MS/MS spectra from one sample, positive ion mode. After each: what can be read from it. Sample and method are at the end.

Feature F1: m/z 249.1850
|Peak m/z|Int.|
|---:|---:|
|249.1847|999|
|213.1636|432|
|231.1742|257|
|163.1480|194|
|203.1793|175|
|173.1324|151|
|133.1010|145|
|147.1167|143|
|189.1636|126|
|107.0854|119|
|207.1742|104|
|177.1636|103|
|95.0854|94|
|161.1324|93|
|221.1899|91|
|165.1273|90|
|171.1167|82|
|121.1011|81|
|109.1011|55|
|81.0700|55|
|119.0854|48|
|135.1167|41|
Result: The ion is C16H25O2+. Confidence 1.00. Retention time: 10.0 min.
Peak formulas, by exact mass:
  81.0700 C6H9+
  95.0854 C7H11+
  107.0854 C8H11+
  109.1011 C8H13+
  119.0854 C9H11+
  121.1011 C9H13+
  133.1010 C10H13+
  135.1167 C10H15+
  147.1167 C11H15+
  161.1324 C12H17+
  163.1480 C12H19+
  165.1273 C11H17O+
  171.1167 C13H15+
  173.1324 C13H17+
  177.1636 C13H21+
  189.1636 C14H21+
  203.1793 C15H23+
  207.1742 C14H23O+
  213.1636 C16H21+
  221.1899 C15H25O+
  231.1742 C16H23O+
  249.1847 precursor

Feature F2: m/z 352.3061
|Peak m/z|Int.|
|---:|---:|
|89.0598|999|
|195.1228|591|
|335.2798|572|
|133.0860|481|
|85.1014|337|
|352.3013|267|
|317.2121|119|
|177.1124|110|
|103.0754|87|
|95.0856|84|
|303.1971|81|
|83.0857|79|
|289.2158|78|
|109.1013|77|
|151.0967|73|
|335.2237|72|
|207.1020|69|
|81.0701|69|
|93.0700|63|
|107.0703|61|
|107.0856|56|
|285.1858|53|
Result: Likely formula C18H38O5 ([M+NH4]+, ion C18H42NO5+). Class: Organooxygen compounds. Confidence 0.94. Retention time: 10.3 min.
Ranked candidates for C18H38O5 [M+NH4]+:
  2-[2-[2-(2-decoxyethoxy)ethoxy]ethoxy]ethanol, CCCCCCCCCCOCCOCCOCCOCCO, p=0.37
  2-[2-[2-[2-(8-methylnonoxy)ethoxy]ethoxy]ethoxy]ethanol, CC(C)CCCCCCCOCCOCCOCCOCCO, p=0.05
  something else, p=0.58
Peak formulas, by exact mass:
  81.0701 C6H9+
  83.0857 C6H11+
  85.1014 C6H13+
  93.0700 C7H9+
  95.0856 C7H11+
  103.0754 C5H11O2+
  107.0703 C4H11O3+
  107.0856 C8H11+
  109.1013 C8H13+
  151.0967 C6H15O4+
  195.1228 C8H19O5+
  335.2798 C18H39O5+

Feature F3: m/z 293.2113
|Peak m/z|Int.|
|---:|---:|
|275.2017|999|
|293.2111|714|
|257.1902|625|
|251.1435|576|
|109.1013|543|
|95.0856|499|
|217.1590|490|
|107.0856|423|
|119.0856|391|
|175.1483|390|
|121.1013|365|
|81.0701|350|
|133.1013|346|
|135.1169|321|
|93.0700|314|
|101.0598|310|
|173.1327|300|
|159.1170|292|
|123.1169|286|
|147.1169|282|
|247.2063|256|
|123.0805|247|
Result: The ion is C18H29O3+. Confidence 1.00. Retention time: 10.1 min.
Peak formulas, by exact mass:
  81.0701 C6H9+
  93.0700 C7H9+
  95.0856 C7H11+
  101.0598 C5H9O2+
  107.0856 C8H11+
  109.1013 C8H13+
  119.0856 C9H11+
  121.1013 C9H13+
  123.0805 C8H11O+
  123.1169 C9H15+
  133.1013 C10H13+
  135.1169 C10H15+
  147.1169 C11H15+
  159.1170 C12H15+
  173.1327 C13H17+
  175.1483 C13H19+
  217.1590 C15H21O+
  247.2063 C17H27O+
  257.1902 C18H25O+
  275.2017 C18H27O2+
  293.2111 precursor

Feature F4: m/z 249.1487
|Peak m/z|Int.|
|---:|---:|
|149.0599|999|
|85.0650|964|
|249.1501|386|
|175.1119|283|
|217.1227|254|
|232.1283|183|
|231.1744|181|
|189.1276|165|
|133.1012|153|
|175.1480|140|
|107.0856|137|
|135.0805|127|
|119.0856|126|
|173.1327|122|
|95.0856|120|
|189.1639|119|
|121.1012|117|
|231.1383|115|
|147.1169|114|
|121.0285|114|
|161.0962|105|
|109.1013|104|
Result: The ion is C15H21O3+. Confidence 1.00. Retention time: 9.9 min.
Peak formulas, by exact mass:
  85.0650 C5H9O+
  95.0856 C7H11+
  107.0856 C8H11+
  109.1013 C8H13+
  119.0856 C9H11+
  121.0285 C7H5O2+
  121.1012 C9H13+
  133.1012 C10H13+
  135.0805 C9H11O+
  147.1169 C11H15+
  149.0599 C9H9O2+
  161.0962 C11H13O+
  173.1327 C13H17+
  175.1119 C12H15O+
  175.1480 C13H19+
  189.1276 C13H17O+
  217.1227 C14H17O2+
  231.1383 C15H19O2+
  249.1501 precursor

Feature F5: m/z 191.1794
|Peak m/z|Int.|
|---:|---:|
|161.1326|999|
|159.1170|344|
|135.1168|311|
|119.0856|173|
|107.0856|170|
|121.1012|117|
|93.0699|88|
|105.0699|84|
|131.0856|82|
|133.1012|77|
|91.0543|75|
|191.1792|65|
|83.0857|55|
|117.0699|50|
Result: The ion is C14H23+. May be an in-source fragment. Confidence 1.00. Retention time: 9.7 min.
Peak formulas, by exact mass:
  83.0857 C6H11+
  91.0543 C7H7+
  93.0699 C7H9+
  105.0699 C8H9+
  107.0856 C8H11+
  119.0856 C9H11+
  121.1012 C9H13+
  133.1012 C10H13+
  135.1168 C10H15+
  161.1326 C12H17+
  191.1792 precursor

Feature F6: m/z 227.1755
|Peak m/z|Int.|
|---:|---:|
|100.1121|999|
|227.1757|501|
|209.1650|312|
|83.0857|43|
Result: The ion is C12H23N2O2+. Confidence 1.00. Retention time: 10.1 min.
Peak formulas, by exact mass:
  83.0857 C6H11+
  100.1121 C6H14N+
  209.1650 C12H21N2O+
  227.1757 precursor

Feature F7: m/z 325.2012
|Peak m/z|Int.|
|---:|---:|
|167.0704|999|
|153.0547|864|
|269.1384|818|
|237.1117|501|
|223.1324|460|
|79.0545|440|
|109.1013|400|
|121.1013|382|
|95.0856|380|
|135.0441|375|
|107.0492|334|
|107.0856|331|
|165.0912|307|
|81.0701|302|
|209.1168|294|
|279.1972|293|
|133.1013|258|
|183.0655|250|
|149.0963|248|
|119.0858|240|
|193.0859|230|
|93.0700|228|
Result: The ion is C18H29O5+. Confidence 0.99. Retention time: 9.9 min.
Peak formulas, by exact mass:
  79.0545 C6H7+
  81.0701 C6H9+
  93.0700 C7H9+
  95.0856 C7H11+
  107.0492 C7H7O+
  107.0856 C8H11+
  109.1013 C8H13+
  119.0858 C9H11+
  121.1013 C9H13+
  133.1013 C10H13+
  135.0441 C8H7O2+
  149.0963 C10H13O+
  153.0547 C8H9O3+
  165.0912 C10H13O2+
  167.0704 C9H11O3+
  183.0655 C9H11O4+
  193.0859 C11H13O3+
  209.1168 C12H17O3+
  223.1324 C13H19O3+
  237.1117 C13H17O4+
  269.1384 C14H21O5+

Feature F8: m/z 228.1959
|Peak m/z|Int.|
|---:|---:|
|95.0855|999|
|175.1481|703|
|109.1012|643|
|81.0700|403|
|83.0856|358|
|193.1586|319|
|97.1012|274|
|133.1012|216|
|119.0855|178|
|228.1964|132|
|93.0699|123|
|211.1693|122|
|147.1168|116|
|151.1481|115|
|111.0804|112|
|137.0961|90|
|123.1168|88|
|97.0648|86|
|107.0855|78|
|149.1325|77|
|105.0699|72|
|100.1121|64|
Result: The ion is C13H26NO2+. Class: Fatty Acyls. Confidence 1.00. Retention time: 10.3 min.
Peak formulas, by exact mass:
  81.0700 C6H9+
  83.0856 C6H11+
  93.0699 C7H9+
  95.0855 C7H11+
  97.0648 C6H9O+
  97.1012 C7H13+
  100.1121 C6H14N+
  105.0699 C8H9+
  107.0855 C8H11+
  109.1012 C8H13+
  111.0804 C7H11O+
  119.0855 C9H11+
  123.1168 C9H15+
  133.1012 C10H13+
  147.1168 C11H15+
  149.1325 C11H17+
  151.1481 C11H19+
  175.1481 C13H19+
  193.1586 C13H21O+
  211.1693 C13H23O2+
  228.1964 precursor

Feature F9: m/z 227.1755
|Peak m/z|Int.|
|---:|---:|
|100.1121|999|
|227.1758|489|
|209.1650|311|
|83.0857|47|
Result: The ion is C12H23N2O2+. Confidence 1.00. Retention time: 10.0 min.
Peak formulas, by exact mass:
  83.0857 C6H11+
  100.1121 C6H14N+
  209.1650 C12H21N2O+
  227.1758 precursor

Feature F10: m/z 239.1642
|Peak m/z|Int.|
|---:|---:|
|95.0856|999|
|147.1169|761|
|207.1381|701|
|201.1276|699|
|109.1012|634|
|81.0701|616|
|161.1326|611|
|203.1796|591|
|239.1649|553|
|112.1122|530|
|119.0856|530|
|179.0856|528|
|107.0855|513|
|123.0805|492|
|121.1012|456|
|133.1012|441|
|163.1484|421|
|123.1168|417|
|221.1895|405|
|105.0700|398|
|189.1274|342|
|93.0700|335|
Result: The ion is C14H23O3+. Confidence 0.99. Retention time: 10.0 min.
Peak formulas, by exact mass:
  81.0701 C6H9+
  93.0700 C7H9+
  95.0856 C7H11+
  105.0700 C8H9+
  107.0855 C8H11+
  109.1012 C8H13+
  119.0856 C9H11+
  121.1012 C9H13+
  123.0805 C8H11O+
  123.1168 C9H15+
  133.1012 C10H13+
  147.1169 C11H15+
  161.1326 C12H17+
  163.1484 C12H19+
  189.1274 C13H17O+
  207.1381 C13H19O2+
  239.1649 precursor

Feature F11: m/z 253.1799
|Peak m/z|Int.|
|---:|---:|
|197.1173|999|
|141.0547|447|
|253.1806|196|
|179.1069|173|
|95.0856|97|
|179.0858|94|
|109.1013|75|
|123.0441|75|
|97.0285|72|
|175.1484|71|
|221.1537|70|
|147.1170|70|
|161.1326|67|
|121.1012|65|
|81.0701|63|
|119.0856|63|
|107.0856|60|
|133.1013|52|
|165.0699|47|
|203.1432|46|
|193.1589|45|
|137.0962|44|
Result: The ion is C15H25O3+. Confidence 1.00. Retention time: 10.0 min.
Peak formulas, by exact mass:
  81.0701 C6H9+
  95.0856 C7H11+
  97.0285 C5H5O2+
  107.0856 C8H11+
  109.1013 C8H13+
  119.0856 C9H11+
  121.1012 C9H13+
  123.0441 C7H7O2+
  133.1013 C10H13+
  137.0962 C9H13O+
  141.0547 C7H9O3+
  147.1170 C11H15+
  161.1326 C12H17+
  175.1484 C13H19+
  179.1069 C11H15O2+
  193.1589 C13H21O+
  197.1173 C11H17O3+
  203.1432 C14H19O+
  221.1537 C14H21O2+
  253.1806 precursor

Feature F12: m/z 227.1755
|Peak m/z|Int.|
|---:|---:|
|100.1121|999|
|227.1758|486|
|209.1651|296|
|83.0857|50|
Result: The ion is C12H23N2O2+. Confidence 1.00. Retention time: 9.9 min.
Peak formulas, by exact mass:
  83.0857 C6H11+
  100.1121 C6H14N+
  209.1651 C12H21N2O+
  227.1758 precursor

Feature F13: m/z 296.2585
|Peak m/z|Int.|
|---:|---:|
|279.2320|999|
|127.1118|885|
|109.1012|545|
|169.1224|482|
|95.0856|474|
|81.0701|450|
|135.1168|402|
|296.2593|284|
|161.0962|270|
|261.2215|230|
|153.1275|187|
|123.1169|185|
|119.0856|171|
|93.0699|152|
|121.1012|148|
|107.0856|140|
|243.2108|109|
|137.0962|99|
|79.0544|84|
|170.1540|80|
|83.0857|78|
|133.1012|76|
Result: The ion is C18H34NO2+. Confidence 0.98. Retention time: 10.3 min.
Peak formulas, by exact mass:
  79.0544 C6H7+
  81.0701 C6H9+
  83.0857 C6H11+
  93.0699 C7H9+
  95.0856 C7H11+
  107.0856 C8H11+
  109.1012 C8H13+
  119.0856 C9H11+
  121.1012 C9H13+
  123.1169 C9H15+
  127.1118 C8H15O+
  133.1012 C10H13+
  135.1168 C10H15+
  137.0962 C9H13O+
  153.1275 C10H17O+
  161.0962 C11H13O+
  169.1224 C10H17O2+
  170.1540 C10H20NO+
  243.2108 C18H27+
  261.2215 C18H29O+
  279.2320 C18H31O2+
  296.2593 precursor

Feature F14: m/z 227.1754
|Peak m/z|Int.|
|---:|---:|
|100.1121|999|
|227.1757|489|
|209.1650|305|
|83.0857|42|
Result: The ion is C12H23N2O2+. Confidence 1.00. Retention time: 10.2 min.
Peak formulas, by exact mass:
  83.0857 C6H11+
  100.1121 C6H14N+
  209.1650 C12H21N2O+
  227.1757 precursor

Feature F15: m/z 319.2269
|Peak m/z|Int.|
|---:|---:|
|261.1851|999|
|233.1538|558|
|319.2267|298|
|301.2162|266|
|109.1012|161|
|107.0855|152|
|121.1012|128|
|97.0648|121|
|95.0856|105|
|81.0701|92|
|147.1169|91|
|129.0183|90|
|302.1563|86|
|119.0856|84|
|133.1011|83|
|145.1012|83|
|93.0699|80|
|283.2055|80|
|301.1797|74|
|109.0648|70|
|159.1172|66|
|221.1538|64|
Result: The ion is C20H31O3+. Confidence 1.00. Retention time: 10.0 min.
Peak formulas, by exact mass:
  81.0701 C6H9+
  93.0699 C7H9+
  95.0856 C7H11+
  97.0648 C6H9O+
  107.0855 C8H11+
  109.0648 C7H9O+
  109.1012 C8H13+
  119.0856 C9H11+
  121.1012 C9H13+
  133.1011 C10H13+
  145.1012 C11H13+
  147.1169 C11H15+
  159.1172 C12H15+
  221.1538 C14H21O2+
  233.1538 C15H21O2+
  261.1851 C17H25O2+
  283.2055 C20H27O+
  301.2162 C20H29O2+
  319.2267 precursor

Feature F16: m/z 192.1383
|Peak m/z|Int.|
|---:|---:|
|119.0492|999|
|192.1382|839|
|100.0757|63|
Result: The ion is C12H18NO+. Class: Benzene and substituted derivatives. Confidence 1.00. Retention time: 10.1 min.
Peak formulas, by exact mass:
  100.0757 C5H10NO+
  119.0492 C8H7O+
  192.1382 precursor

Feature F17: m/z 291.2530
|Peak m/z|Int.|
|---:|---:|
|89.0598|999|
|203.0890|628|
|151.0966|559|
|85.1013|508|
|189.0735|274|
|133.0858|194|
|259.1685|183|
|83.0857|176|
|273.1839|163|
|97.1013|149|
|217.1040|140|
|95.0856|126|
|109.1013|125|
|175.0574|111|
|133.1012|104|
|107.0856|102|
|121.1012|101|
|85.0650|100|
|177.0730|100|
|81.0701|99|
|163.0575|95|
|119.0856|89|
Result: Likely formula C16H34O4 ([M+H]+, ion C16H35O4+). Class: Organooxygen compounds. Confidence 0.92. Retention time: 10.3 min.
Ranked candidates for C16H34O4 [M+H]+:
  2-[2-(2-decoxyethoxy)ethoxy]ethanol, CCCCCCCCCCOCCOCCOCCO, p=0.54
  2-[2-[2-(8-methylnonoxy)ethoxy]ethoxy]ethanol, CC(C)CCCCCCCOCCOCCOCCO, p=0.07
  2-[2-[2-(3-methylnonoxy)ethoxy]ethoxy]ethanol, CCCCCCC(C)CCOCCOCCOCCO, p=0.03
  2-[2-[2-(7-methylnonoxy)ethoxy]ethoxy]ethanol, CCC(C)CCCCCCOCCOCCOCCO, p=0.03
  something else, p=0.33
Peak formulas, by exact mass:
  81.0701 C6H9+
  83.0857 C6H11+
  85.0650 C5H9O+
  85.1013 C6H13+
  95.0856 C7H11+
  97.1013 C7H13+
  107.0856 C8H11+
  109.1013 C8H13+
  119.0856 C9H11+
  121.1012 C9H13+
  133.1012 C10H13+
  151.0966 C6H15O4+

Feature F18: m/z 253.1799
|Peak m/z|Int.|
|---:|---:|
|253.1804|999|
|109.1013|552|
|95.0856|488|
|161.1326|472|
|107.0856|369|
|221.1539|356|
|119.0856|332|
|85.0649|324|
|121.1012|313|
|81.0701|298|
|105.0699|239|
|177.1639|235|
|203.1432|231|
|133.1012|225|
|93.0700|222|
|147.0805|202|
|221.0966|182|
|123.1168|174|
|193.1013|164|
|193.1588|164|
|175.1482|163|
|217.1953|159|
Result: The ion is C15H25O3+. Confidence 1.00. Retention time: 10.3 min.
Peak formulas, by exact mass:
  81.0701 C6H9+
  85.0649 C5H9O+
  93.0700 C7H9+
  95.0856 C7H11+
  105.0699 C8H9+
  107.0856 C8H11+
  109.1013 C8H13+
  119.0856 C9H11+
  121.1012 C9H13+
  123.1168 C9H15+
  133.1012 C10H13+
  161.1326 C12H17+
  175.1482 C13H19+
  177.1639 C13H21+
  193.1588 C13H21O+
  203.1432 C14H19O+
  221.1539 C14H21O2+
  253.1804 precursor

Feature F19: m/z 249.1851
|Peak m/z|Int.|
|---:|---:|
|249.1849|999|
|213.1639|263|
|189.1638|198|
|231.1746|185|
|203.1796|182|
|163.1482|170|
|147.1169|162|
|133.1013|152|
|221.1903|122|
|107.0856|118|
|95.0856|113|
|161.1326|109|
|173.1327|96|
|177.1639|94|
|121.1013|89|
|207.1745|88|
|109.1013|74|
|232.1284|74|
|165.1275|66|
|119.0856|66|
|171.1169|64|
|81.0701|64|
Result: The ion is C16H25O2+. Confidence 1.00. Retention time: 10.1 min.
Peak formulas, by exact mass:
  81.0701 C6H9+
  95.0856 C7H11+
  107.0856 C8H11+
  109.1013 C8H13+
  119.0856 C9H11+
  121.1013 C9H13+
  133.1013 C10H13+
  147.1169 C11H15+
  161.1326 C12H17+
  163.1482 C12H19+
  165.1275 C11H17O+
  171.1169 C13H15+
  173.1327 C13H17+
  177.1639 C13H21+
  189.1638 C14H21+
  203.1796 C15H23+
  207.1745 C14H23O+
  213.1639 C16H21+
  221.1903 C15H25O+
  231.1746 C16H23O+
  249.1849 precursor

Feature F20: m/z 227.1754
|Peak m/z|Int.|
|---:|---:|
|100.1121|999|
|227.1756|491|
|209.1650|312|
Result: The ion is C12H23N2O2+. Confidence 1.00. Retention time: 10.3 min.
Peak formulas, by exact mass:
  100.1121 C6H14N+
  209.1650 C12H21N2O+
  227.1756 precursor

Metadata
Source given for the study: environmental samples
MS platform: Q Exactive
Study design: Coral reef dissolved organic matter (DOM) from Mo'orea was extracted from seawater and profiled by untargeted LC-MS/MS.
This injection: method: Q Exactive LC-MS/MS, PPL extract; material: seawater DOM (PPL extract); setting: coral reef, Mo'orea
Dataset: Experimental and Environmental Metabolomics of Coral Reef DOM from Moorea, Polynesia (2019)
